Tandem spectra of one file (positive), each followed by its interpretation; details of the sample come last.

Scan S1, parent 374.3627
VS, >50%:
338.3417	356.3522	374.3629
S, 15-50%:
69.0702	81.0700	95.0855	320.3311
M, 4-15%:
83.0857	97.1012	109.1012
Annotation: Likely formula C22H47NO3 ([M+H]+, ion C22H48NO3+). Estimated probability 0.99. It comes off at 6.6 min.

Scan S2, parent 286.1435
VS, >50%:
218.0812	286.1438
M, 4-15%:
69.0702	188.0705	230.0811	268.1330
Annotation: The ion is C17H20NO3+. Estimated probability 1.00. It comes off at 6.7 min.

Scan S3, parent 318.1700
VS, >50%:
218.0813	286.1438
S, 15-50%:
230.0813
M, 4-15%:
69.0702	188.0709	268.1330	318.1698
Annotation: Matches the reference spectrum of Furo[2,3-b]quinolin-7-ol, 5,6,7,8-tetrahydro-4,8-dimethoxy-8-(3-methyl-2-buten-1-yl)-. Formula C18H23NO4, ion [M+H]+, structure COc1c2c(nc3occc13)C(CC=C(C)C)(OC)C(O)CC2. Class: Organoheterocyclic compounds > Furopyridines. It comes off at 6.7 min.

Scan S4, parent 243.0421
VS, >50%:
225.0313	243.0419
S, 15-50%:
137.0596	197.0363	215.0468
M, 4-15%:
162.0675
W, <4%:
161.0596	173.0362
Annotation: Likely formula C11H11ClO4 ([M+H]+, ion C11H12ClO4+). Likely class: Benzopyrans. Estimated probability 0.97. It comes off at 6.8 min.

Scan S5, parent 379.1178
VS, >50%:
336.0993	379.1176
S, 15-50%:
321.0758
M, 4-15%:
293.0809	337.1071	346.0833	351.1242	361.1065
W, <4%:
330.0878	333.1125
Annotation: The ion is C22H19O6+. Estimated probability 1.00. It comes off at 6.9 min.

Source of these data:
MS platform: Q Exactive
Preparation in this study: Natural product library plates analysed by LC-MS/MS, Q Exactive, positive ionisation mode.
Material: natural product library plate
Method: Q Exactive, positive mode
Dataset: NIH NPAC ACONN Natural Products - Q-Exactive - Positive
Tags: Natural Products
Accession: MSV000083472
